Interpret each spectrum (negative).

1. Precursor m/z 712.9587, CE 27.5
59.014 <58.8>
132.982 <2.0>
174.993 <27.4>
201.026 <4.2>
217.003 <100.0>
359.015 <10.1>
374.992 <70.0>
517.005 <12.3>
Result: Unknown.

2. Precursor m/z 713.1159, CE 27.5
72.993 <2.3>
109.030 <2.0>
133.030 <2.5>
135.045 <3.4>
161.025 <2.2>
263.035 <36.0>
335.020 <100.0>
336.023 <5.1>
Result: Ion C36H25O16-, likely [M-H]- of C36H26O16; structure open. Class: Benzopyrans.
Candidates for C36H26O16 [M-H]-, with the chance of each: O=C(OC(Cc1ccc(O)c(O)c1)C(=O)O)c1cc2ccc(O)c3c2c(c1C(=O)OC(Cc1ccc(O)c(O)c1)C(=O)O)-c1cc(O)c(O)cc1O3, p=0.06; O=C(OC(Cc1ccc(O)c(O)c1)C(=O)O)c1cc2ccc(O)c3c2c(c1C(=O)OC(Cc1ccc(O)c(O)c1)C(=O)O)-c1ccc(O)c(O)c1O3, p=0.05; something else, p=0.89

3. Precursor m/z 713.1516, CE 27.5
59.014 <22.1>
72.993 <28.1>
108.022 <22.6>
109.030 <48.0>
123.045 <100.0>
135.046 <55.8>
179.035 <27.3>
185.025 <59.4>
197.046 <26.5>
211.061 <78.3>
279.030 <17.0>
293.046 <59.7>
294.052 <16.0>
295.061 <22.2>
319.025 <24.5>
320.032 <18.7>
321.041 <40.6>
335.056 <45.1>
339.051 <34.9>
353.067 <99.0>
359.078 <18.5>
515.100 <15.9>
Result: Ion C37H29O15-, likely [M-H]- of C37H30O15; structure open.
Fragment ions: 515.100: C28H19O10-; 359.078: C18H15O8-; 353.067: C19H13O7-; 339.051: C18H11O7-; 335.056: C19H11O6-; 295.061: C17H11O5-; 293.046: C17H9O5-; 211.061: C10H11O5-; 197.046: C9H9O5-; 179.035: C9H7O4-; 135.046: C8H7O2-; 123.045: C7H7O2-; 109.030: C6H5O2-; 108.022: C6H4O2-•; 72.993: C2HO3-; 59.014: C2H3O2-

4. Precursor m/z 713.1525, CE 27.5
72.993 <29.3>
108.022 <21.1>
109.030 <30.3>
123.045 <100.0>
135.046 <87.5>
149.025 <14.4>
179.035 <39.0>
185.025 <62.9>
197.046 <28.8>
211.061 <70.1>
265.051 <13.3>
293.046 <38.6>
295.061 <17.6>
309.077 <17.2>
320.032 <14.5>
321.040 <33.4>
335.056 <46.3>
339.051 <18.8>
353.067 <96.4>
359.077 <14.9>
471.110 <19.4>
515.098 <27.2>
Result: Ion C37H29O15-, likely [M-H]- of C37H30O15; structure open.
Fragment ions: 515.098: C28H19O10-; 471.110: C27H19O8-; 359.077: C18H15O8-; 353.067: C19H13O7-; 339.051: C18H11O7-; 335.056: C19H11O6-; 309.077: C18H13O5-; 295.061: C17H11O5-; 293.046: C17H9O5-; 265.051: C16H9O4-; 211.061: C10H11O5-; 197.046: C9H9O5-; 179.035: C9H7O4-; 149.025: C8H5O3-; 135.046: C8H7O2-; 123.045: C7H7O2-; 109.030: C6H5O2-; 108.022: C6H4O2-•; 72.993: C2HO3-

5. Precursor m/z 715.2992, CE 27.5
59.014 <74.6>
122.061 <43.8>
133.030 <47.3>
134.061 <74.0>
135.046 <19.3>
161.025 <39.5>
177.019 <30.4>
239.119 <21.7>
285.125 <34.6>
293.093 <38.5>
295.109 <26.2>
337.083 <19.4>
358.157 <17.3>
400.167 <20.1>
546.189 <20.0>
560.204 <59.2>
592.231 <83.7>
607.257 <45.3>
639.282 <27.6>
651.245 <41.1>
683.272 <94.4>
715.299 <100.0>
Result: Ion C38H43N4O10-, likely [M-H]- of C38H44N4O10; structure open. Class: Tetrapyrroles and derivatives.
Fragment ions: 715.299: C38H43N4O10- (precursor); 683.272: C37H39N4O9- (CH4O lost); 651.245: C36H35N4O8- (C2H8O2 lost); 639.282: C36H39N4O7- (C2H4O3 lost); 592.231: C31H34N3O9-; 560.204: C30H30N3O8-; 546.189: C29H28N3O8-; 400.167: C24H22N3O3-; 358.157: C22H20N3O2-; 337.083: C18H13N2O5-; 295.109: C17H15N2O3-; 293.093: C17H13N2O3-; 285.125: C16H17N2O3-; 239.119: C15H15N2O-; 177.019: C9H5O4-; 161.025: C9H5O3-; 135.046: C8H7O2-; 134.061: C8H8NO-; 133.030: C8H5O2-; 122.061: C7H8NO-; 59.014: C2H3O2-

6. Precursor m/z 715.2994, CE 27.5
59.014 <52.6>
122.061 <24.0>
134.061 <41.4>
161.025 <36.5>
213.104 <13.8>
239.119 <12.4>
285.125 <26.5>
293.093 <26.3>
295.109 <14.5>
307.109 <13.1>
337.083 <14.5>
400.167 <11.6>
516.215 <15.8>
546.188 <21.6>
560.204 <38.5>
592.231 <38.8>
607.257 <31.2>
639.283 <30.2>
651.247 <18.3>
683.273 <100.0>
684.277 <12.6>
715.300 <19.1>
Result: Ion C38H43N4O10-, likely [M-H]- of C38H44N4O10; structure open. Class: Tetrapyrroles and derivatives.
Fragment ions: 715.300: C38H43N4O10- (precursor); 683.273: C37H39N4O9- (CH4O lost); 651.247: C36H35N4O8- (C2H8O2 lost); 639.283: C36H39N4O7- (C2H4O3 lost); 592.231: C31H34N3O9-; 560.204: C30H30N3O8-; 546.188: C29H28N3O8-; 516.215: C29H30N3O6-; 400.167: C24H22N3O3-; 337.083: C18H13N2O5-; 307.109: C18H15N2O3-; 295.109: C17H15N2O3-; 293.093: C17H13N2O3-; 285.125: C16H17N2O3-; 239.119: C15H15N2O-; 213.104: C13H13N2O-; 161.025: C9H5O3-; 134.061: C8H8NO-; 122.061: C7H8NO-; 59.014: C2H3O2-

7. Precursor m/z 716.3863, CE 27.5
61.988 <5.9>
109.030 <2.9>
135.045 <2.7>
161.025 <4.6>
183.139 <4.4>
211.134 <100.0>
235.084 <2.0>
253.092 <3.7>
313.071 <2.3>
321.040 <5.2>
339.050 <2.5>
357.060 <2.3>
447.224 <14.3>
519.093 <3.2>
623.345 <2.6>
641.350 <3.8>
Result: Not annotated.

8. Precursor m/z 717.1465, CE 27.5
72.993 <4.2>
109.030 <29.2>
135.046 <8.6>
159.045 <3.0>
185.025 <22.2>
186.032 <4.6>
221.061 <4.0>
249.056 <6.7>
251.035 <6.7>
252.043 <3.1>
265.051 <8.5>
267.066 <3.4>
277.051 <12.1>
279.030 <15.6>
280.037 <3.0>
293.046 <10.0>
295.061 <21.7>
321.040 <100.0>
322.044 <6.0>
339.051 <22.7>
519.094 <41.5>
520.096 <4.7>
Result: Ion C36H29O16-, likely [M-H]- of C36H30O16; structure open.
Fragment ions: 519.094: C27H19O11-; 339.051: C18H11O7-; 295.061: C17H11O5-; 293.046: C17H9O5-; 277.051: C17H9O4-; 265.051: C16H9O4-; 249.056: C16H9O3-; 221.061: C15H9O2-; 135.046: C8H7O2-; 109.030: C6H5O2-; 72.993: C2HO3-

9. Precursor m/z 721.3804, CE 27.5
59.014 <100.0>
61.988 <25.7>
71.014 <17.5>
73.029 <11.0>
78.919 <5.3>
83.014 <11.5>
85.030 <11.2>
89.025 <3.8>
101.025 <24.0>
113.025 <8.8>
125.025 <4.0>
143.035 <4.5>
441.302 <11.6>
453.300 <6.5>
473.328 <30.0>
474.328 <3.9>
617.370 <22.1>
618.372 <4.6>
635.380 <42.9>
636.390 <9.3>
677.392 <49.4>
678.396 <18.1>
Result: Composition C38H57O13-; not identified further.
Fragment ions: 677.392: C37H57O11- (CO2 lost); 635.380: C35H55O10- (C3H2O3 lost); 617.370: C35H53O9-; 473.328: C29H45O5-; 453.300: C29H41O4-; 441.302: C28H41O4-; 143.035: C6H7O4-; 125.025: C6H5O3-; 113.025: C5H5O3-; 101.025: C4H5O3-; 85.030: C4H5O2-; 83.014: C4H3O2-; 73.029: C3H5O2-; 71.014: C3H3O2-; 59.014: C2H3O2-

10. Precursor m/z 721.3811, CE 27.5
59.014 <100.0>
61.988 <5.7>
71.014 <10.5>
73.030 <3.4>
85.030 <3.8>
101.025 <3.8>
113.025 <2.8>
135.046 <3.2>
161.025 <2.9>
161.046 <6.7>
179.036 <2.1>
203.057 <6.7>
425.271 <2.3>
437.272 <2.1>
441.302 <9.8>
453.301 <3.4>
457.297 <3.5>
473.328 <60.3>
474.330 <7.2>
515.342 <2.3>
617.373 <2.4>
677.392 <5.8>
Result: Ion C38H57O13-, likely [M-H]- of C38H58O13; structure open.
Fragment ions: 677.392: C37H57O11- (CO2 lost); 473.328: C29H45O5-; 441.302: C28H41O4-; 203.057: C8H11O6-; 161.046: C6H9O5-; 71.014: C3H3O2-; 59.014: C2H3O2-

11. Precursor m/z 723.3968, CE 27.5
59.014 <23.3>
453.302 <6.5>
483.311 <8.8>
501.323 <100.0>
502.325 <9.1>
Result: Ion C38H59O13-, likely [M+CH3COO]- of C36H56O11; structure open.
Fragment ions: 501.323: C30H45O6-; 483.311: C30H43O5-; 453.302: C29H41O4-; 59.014: C2H3O2-

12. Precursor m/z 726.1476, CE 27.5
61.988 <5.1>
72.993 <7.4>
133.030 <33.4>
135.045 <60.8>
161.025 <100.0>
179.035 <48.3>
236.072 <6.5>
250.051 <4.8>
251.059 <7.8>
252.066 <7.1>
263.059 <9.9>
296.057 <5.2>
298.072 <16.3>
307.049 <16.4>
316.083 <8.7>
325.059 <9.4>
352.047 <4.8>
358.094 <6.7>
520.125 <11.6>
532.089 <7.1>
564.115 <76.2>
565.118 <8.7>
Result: No confident match or formula.

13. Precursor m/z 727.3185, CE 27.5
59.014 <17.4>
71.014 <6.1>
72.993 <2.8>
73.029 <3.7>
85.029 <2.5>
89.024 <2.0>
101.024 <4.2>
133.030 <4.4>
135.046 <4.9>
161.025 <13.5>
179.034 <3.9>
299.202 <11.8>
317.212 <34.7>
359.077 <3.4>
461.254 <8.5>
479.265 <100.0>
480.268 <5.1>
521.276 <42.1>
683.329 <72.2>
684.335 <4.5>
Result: Ion C35H51O16-, likely [M-H]- of C35H52O16; structure open. Class: Prenol lipids.
Fragment ions: 683.329: C34H51O14- (CO2 lost); 521.276: C28H41O9-; 479.265: C26H39O8-; 317.212: C20H29O3-; 299.202: C20H27O2-; 161.025: C9H5O3-; 135.046: C8H7O2-; 133.030: C8H5O2-; 101.024: C4H5O3-; 71.014: C3H3O2-; 59.014: C2H3O2-
Candidates for C35H52O16 [M-H]-, with the chance of each: C=C1CC23CCC4C(C)(C(=O)OC5OC(COC(=O)CC(=O)O)C(O)C(O)C5O)CCCC4(C)C2CCC1(OC1OC(CO)C(O)C(O)C1O)C3, p=0.10; something else, p=0.90

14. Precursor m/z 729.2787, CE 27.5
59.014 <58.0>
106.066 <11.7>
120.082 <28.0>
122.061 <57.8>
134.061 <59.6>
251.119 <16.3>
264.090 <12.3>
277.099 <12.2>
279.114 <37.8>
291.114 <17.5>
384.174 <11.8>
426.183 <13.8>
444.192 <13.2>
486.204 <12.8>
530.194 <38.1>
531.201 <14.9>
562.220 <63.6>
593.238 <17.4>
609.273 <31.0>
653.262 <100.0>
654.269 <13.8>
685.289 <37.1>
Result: Ion C38H41N4O11-, likely [M-H]- of C38H42N4O11; structure open.
Fragment ions: 685.289: C37H41N4O9- (CO2 lost); 653.262: C36H37N4O8- (C2H4O3 lost); 562.220: C30H32N3O8-; 531.201: C26H31N2O10-; 530.194: C29H28N3O7-; 486.204: C28H28N3O5-; 444.192: C23H28N2O7-•; 426.183: C26H24N3O3-; 384.174: C26H24O3-•; 291.114: C18H15N2O2-; 279.114: C17H15N2O2-; 277.099: C17H13N2O2-; 264.090: C16H12N2O2-•; 251.119: C16H15N2O-; 134.061: C8H8NO-; 122.061: C7H8NO-; 120.082: C8H10N-; 106.066: C7H8N-; 59.014: C2H3O2-
Candidates for C38H42N4O11 [M-H]-, with the chance of each: C=CC1=C(C)C(Cc2[nH]c(C3c4[nH]c(Cc5[nH]c(C=O)c(C)c5CCOC(=O)CC(=O)O)c(C)c4C(=O)C3C(=O)OC)c(CCC(=O)O)c2C)NC1=O (in silico), p=0.09; COC(=O)C1C(=O)c2c([nH]c(Cc3[nH]c(C=O)c(C)c3CCOC(C)=O)c2C)C1c1[nH]c(CC2NC(=O)C(C=CC(=O)O)=C2C)c(C)c1CCC(=O)O (in silico), p=0.04; something else, p=0.87

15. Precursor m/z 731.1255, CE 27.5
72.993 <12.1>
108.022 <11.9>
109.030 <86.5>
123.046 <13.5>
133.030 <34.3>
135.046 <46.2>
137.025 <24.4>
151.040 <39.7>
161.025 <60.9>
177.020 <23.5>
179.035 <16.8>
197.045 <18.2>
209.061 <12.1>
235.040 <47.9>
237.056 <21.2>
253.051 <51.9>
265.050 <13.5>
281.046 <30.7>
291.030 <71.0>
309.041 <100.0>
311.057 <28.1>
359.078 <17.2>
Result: Composition C36H27O17-; not identified further.
Fragment ions: 359.078: C18H15O8-; 311.057: C17H11O6-; 309.041: C17H9O6-; 281.046: C16H9O5-; 253.051: C15H9O4-; 237.056: C15H9O3-; 209.061: C14H9O2-; 197.045: C9H9O5-; 179.035: C9H7O4-; 177.020: C9H5O4-; 161.025: C9H5O3-; 151.040: C8H7O3-; 137.025: C7H5O3-; 135.046: C8H7O2-; 133.030: C8H5O2-; 123.046: C7H7O2-; 109.030: C6H5O2-; 108.022: C6H4O2-•; 72.993: C2HO3-

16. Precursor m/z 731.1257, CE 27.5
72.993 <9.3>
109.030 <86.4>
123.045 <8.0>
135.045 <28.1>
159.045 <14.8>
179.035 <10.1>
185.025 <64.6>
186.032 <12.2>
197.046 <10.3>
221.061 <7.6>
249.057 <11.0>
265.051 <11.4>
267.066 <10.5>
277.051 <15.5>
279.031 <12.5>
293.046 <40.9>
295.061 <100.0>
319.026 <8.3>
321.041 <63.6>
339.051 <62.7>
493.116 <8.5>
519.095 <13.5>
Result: Composition C36H27O17-; not identified further.
Fragment ions: 519.095: C27H19O11-; 339.051: C18H11O7-; 295.061: C17H11O5-; 293.046: C17H9O5-; 277.051: C17H9O4-; 267.066: C16H11O4-; 265.051: C16H9O4-; 249.057: C16H9O3-; 221.061: C15H9O2-; 197.046: C9H9O5-; 186.032: C11H6O3-•; 179.035: C9H7O4-; 159.045: C10H7O2-; 135.045: C8H7O2-; 123.045: C7H7O2-; 109.030: C6H5O2-; 72.993: C2HO3-

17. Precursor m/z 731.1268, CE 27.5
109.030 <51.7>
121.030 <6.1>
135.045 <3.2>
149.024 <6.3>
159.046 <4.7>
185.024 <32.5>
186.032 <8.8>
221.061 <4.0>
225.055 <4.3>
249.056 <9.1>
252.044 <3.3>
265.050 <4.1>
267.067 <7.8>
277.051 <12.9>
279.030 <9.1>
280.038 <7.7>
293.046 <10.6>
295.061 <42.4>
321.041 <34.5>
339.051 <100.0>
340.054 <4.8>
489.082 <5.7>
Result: Level 3: related to the [M-H]- ion of Salvianolic acid E, O=C(C=Cc1ccc(O)c(O)c1C(=Cc1ccc(O)c(O)c1)C(=O)OC(Cc1ccc(O)c(O)c1)C(=O)O)OC(Cc1ccc(O)c(O)c1)C(=O)O, with +O -H2 (+13.9793 Da). That gives C36H28O17 ([M-H]-). Suggests CH2 oxidized to a carbonyl. The formula is firmer than the structure.
Fragment ions: 339.051: C18H11O7-; 295.061: C17H11O5-; 293.046: C17H9O5-; 277.051: C17H9O4-; 267.067: C16H11O4-; 265.050: C16H9O4-; 249.056: C16H9O3-; 225.055: C14H9O3-; 221.061: C15H9O2-; 159.046: C10H7O2-; 149.024: C8H5O3-; 135.045: C8H7O2-; 109.030: C6H5O2-

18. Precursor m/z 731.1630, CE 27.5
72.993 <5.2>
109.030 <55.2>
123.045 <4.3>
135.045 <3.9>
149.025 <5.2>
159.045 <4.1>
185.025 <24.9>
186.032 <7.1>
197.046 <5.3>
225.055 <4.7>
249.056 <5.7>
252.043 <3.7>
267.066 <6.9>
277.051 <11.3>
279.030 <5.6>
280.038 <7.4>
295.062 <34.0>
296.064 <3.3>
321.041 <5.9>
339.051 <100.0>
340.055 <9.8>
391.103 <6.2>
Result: Ion C37H31O16-, likely [M-H]- of C37H32O16; structure open.
Fragment ions: 391.103: C19H19O9-; 339.051: C18H11O7-; 295.062: C17H11O5-; 277.051: C17H9O4-; 267.066: C16H11O4-; 249.056: C16H9O3-; 225.055: C14H9O3-; 197.046: C9H9O5-; 159.045: C10H7O2-; 149.025: C8H5O3-; 123.045: C7H7O2-; 109.030: C6H5O2-; 72.993: C2HO3-

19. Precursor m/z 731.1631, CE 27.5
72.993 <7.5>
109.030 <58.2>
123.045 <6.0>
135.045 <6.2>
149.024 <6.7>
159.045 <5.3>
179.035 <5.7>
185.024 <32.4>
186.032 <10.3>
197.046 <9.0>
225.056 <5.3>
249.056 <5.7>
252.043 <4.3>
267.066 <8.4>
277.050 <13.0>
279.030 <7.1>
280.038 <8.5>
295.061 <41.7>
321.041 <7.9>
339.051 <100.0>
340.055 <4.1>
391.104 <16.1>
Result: Ion C37H31O16-, likely [M-H]- of C37H32O16; structure open.
Fragment ions: 391.104: C19H19O9-; 339.051: C18H11O7-; 295.061: C17H11O5-; 277.050: C17H9O4-; 267.066: C16H11O4-; 249.056: C16H9O3-; 225.056: C14H9O3-; 197.046: C9H9O5-; 186.032: C11H6O3-•; 179.035: C9H7O4-; 159.045: C10H7O2-; 149.024: C8H5O3-; 135.045: C8H7O2-; 123.045: C7H7O2-; 109.030: C6H5O2-; 72.993: C2HO3-

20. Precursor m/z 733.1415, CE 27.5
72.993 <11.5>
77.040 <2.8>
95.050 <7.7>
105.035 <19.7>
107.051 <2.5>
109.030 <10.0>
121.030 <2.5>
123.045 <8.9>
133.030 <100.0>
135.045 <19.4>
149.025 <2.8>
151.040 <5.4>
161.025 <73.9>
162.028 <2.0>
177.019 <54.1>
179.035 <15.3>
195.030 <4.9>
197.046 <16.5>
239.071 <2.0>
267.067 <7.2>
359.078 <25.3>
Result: Ion C36H29O17-, likely [M-H]- of C36H30O17; structure open.
Fragment ions: 359.078: C18H15O8-; 267.067: C16H11O4-; 197.046: C9H9O5-; 195.030: C9H7O5-; 179.035: C9H7O4-; 177.019: C9H5O4-; 161.025: C9H5O3-; 151.040: C8H7O3-; 135.045: C8H7O2-; 133.030: C8H5O2-; 123.045: C7H7O2-; 109.030: C6H5O2-; 105.035: C7H5O-; 95.050: C6H7O-; 72.993: C2HO3-

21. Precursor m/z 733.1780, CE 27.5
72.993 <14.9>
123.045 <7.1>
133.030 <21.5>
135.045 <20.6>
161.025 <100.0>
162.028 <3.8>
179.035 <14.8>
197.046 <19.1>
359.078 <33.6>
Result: Ion C37H33O16-, likely [M-H]- of C37H34O16; structure open.
Fragment ions: 359.078: C18H15O8-; 197.046: C9H9O5-; 179.035: C9H7O4-; 161.025: C9H5O3-; 135.045: C8H7O2-; 133.030: C8H5O2-; 123.045: C7H7O2-; 72.993: C2HO3-
Candidates for C37H34O16 [M-H]-, with the chance of each: COc1cc(CC(OC(=O)C2C(C(=O)OC(Cc3ccc(O)c(O)c3)C(=O)O)C(c3ccc(O)c(O)c3)C2c2ccc(O)c(O)c2)C(=O)O)ccc1O (in silico), p=0.07; COC(=O)C(Cc1ccc(O)c(O)c1)OC(=O)C1C(C(=O)OC(Cc2ccc(O)c(O)c2)C(=O)O)C(c2ccc(O)c(O)c2)C1c1ccc(O)c(O)c1 (in silico), p=0.05; COc1ccc(C2C(C(=O)OC(Cc3ccc(O)c(O)c3)C(=O)O)C(C(=O)OC(Cc3ccc(O)c(O)c3)C(=O)O)C2c2ccc(O)c(O)c2)cc1O (in silico), p=0.04; COc1ccc(CC(OC(=O)C2C(C(=O)OC(Cc3ccc(O)c(O)c3)C(=O)O)C(c3ccc(O)c(O)c3)C2c2ccc(O)c(O)c2)C(=O)O)cc1O (in silico), p=0.03; something else, p=0.81

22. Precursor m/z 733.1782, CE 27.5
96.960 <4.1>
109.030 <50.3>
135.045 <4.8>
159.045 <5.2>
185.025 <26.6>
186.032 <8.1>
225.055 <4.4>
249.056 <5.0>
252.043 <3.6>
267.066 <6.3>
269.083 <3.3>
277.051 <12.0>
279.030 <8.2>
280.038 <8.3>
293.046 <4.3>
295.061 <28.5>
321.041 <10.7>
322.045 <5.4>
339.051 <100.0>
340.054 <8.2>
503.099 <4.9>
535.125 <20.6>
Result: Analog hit: 9''-Methyl salvianolate B | COC(=O)C(Cc1ccc(O)c(O)c1)OC(=O)C1c2c(C=CC(=O)OC(Cc3ccc(O)c(O)c3)C(=O)O)ccc(O)c2OC1c1ccc(O)c(O)c1 | [M-H]- | delta +2.0157 | +H2. Likely C37H34O16, observed as [M-H]-. Suggests two more hydrogens (a reduced form). The scaffold is a hypothesis.
Fragment ions: 535.125: C28H23O11-; 339.051: C18H11O7-; 295.061: C17H11O5-; 293.046: C17H9O5-; 277.051: C17H9O4-; 269.083: C16H13O4-; 267.066: C16H11O4-; 249.056: C16H9O3-; 225.055: C14H9O3-; 159.045: C10H7O2-; 135.045: C8H7O2-; 109.030: C6H5O2-

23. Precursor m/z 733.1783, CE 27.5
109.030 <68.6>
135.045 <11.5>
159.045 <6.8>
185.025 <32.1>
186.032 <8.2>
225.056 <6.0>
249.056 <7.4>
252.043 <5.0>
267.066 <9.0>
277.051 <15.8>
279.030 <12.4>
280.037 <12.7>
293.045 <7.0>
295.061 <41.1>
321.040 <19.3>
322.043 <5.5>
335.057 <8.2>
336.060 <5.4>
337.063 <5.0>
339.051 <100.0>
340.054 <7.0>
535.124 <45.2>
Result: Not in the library, but it fragments like 9''-Methyl salvianolate B (COC(=O)C(Cc1ccc(O)c(O)c1)OC(=O)C1c2c(C=CC(=O)OC(Cc3ccc(O)c(O)c3)C(=O)O)ccc(O)c2OC1c1ccc(O)c(O)c1) offset by +2.0157 = +H2. That gives C37H34O16 ([M-H]-). Treat the relationship as a lead only.
Fragment ions: 535.124: C28H23O11-; 339.051: C18H11O7-; 295.061: C17H11O5-; 293.045: C17H9O5-; 277.051: C17H9O4-; 267.066: C16H11O4-; 249.056: C16H9O3-; 225.056: C14H9O3-; 159.045: C10H7O2-; 135.045: C8H7O2-; 109.030: C6H5O2-

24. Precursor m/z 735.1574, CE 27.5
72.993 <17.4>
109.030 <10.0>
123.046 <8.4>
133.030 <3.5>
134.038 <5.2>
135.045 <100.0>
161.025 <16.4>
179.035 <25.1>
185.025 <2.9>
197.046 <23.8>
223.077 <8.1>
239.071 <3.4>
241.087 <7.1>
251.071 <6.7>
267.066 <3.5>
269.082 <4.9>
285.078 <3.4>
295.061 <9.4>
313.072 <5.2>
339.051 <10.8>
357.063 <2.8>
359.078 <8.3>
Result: Ion C36H31O17-, likely [M-H]- of C36H32O17; structure open.
Fragment ions: 359.078: C18H15O8-; 339.051: C18H11O7-; 313.072: C17H13O6-; 295.061: C17H11O5-; 269.082: C16H13O4-; 251.071: C16H11O3-; 241.087: C15H13O3-; 223.077: C15H11O2-; 197.046: C9H9O5-; 179.035: C9H7O4-; 161.025: C9H5O3-; 135.045: C8H7O2-; 123.046: C7H7O2-; 109.030: C6H5O2-; 72.993: C2HO3-

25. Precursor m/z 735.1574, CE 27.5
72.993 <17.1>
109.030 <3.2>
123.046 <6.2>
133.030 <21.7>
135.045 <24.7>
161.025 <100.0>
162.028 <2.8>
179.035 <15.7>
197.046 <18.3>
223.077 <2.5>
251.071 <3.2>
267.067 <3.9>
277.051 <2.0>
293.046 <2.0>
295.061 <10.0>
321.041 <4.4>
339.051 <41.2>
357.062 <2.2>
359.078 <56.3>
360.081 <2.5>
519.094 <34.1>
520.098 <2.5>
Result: Ion C36H31O17-, likely [M-H]- of C36H32O17; structure open.
Fragment ions: 519.094: C27H19O11-; 359.078: C18H15O8-; 339.051: C18H11O7-; 295.061: C17H11O5-; 197.046: C9H9O5-; 179.035: C9H7O4-; 161.025: C9H5O3-; 135.045: C8H7O2-; 133.030: C8H5O2-; 123.046: C7H7O2-; 72.993: C2HO3-
